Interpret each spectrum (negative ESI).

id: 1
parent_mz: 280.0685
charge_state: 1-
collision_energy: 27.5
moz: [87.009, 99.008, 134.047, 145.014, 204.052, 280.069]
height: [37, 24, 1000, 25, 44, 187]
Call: Ion C10H10N5O5-, likely [M-H]- of C10H11N5O5; structure open.
Chance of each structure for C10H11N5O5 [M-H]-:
- 9-riburonosyladenine, Nc1ncnc2c1ncn2C1OC(C(=O)O)C(O)C1O: 37%
- none of these: 63%
Peak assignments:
- m/z 134.047 C5H4N5-
- m/z 204.052 C8H6N5O2-
- m/z 280.069 C10H10N5O5- precursor

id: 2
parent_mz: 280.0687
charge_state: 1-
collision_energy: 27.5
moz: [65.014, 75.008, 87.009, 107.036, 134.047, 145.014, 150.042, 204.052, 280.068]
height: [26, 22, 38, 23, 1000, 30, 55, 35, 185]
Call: Ion C10H10N5O5-, likely [M-H]- of C10H11N5O5; structure open.
Chance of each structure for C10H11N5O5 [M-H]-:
- 9-riburonosyladenine, Nc1ncnc2c1ncn2C1OC(C(=O)O)C(O)C1O: 37%
- none of these: 63%
Peak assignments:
- m/z 134.047 C5H4N5-
- m/z 280.068 C10H10N5O5- precursor

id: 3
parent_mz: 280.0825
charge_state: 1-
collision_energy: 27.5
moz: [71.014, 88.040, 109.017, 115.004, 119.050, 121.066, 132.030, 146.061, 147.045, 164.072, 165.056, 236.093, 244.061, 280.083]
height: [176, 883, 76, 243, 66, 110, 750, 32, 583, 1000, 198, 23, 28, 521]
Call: The ion is C13H14NO6-. Likely class: Carboxylic acids and derivatives.
Peak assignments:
- m/z 71.014 C3H3O2-
- m/z 88.040 C3H6NO2-
- m/z 115.004 C4H3O4-
- m/z 119.050 C8H7O-
- m/z 121.066 C8H9O-
- m/z 132.030 C4H6NO4-
- m/z 147.045 C9H7O2-
- m/z 164.072 C9H10NO2-
- m/z 165.056 C9H9O3-
- m/z 280.083 C13H14NO6- precursor

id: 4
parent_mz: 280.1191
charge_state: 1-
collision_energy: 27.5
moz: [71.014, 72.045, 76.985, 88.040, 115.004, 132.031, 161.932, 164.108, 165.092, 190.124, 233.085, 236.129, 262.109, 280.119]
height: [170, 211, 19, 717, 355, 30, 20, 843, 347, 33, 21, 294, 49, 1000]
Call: The ion is C14H18NO5-. Likely class: Carboxylic acids and derivatives.
Peak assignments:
- m/z 71.014 C3H3O2-
- m/z 72.045 C3H6NO-
- m/z 88.040 C3H6NO2-
- m/z 115.004 C4H3O4-
- m/z 164.108 C10H14NO-
- m/z 165.092 C10H13O2-
- m/z 236.129 C13H18NO3-
- m/z 262.109 C14H16NO4-
- m/z 280.119 C14H18NO5- precursor

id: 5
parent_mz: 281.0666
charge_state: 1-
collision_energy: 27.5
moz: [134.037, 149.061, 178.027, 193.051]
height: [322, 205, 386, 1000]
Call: Ion C13H13O7-, likely [M-H]- of C13H14O7; structure open. Likely class: Cinnamic acids and derivatives.
Peak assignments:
- m/z 134.037 C8H6O2-•
- m/z 149.061 C9H9O2-
- m/z 178.027 C9H6O4-•
- m/z 193.051 C10H9O4-

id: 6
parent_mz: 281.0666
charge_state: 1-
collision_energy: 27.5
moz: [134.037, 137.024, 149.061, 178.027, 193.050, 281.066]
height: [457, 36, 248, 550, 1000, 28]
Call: Ion C13H13O7-, likely [M-H]- of C13H14O7; structure open. Likely class: Cinnamic acids and derivatives.
Peak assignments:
- m/z 134.037 C8H6O2-•
- m/z 149.061 C9H9O2-
- m/z 178.027 C9H6O4-•
- m/z 193.050 C10H9O4-
- m/z 281.066 C13H13O7- precursor

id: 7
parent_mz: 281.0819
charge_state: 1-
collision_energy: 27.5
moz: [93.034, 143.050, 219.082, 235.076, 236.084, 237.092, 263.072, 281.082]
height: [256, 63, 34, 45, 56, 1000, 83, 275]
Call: Ion C17H13O4-, likely [M-H]- of C17H14O4; structure open. Likely class: Phenols.
Peak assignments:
- m/z 93.034 C6H5O-
- m/z 143.050 C10H7O-
- m/z 235.076 C16H11O2-
- m/z 237.092 C16H13O2-
- m/z 263.072 C17H11O3-
- m/z 281.082 C17H13O4- precursor

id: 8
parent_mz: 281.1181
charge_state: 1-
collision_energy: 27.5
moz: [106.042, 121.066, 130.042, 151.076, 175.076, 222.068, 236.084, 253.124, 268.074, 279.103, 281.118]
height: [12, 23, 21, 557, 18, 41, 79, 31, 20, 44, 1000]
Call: Ion C18H17O3-, likely [M-H]- of C18H18O3; structure open.
Peak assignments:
- m/z 121.066 C8H9O-
- m/z 151.076 C9H11O2-
- m/z 236.084 C16H12O2-•
- m/z 253.124 C17H17O2-
- m/z 281.118 C18H17O3- precursor

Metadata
Organism listed for the study: Selaginella moellendorffii
Mass spectrometer: Q Exactive
Dataset: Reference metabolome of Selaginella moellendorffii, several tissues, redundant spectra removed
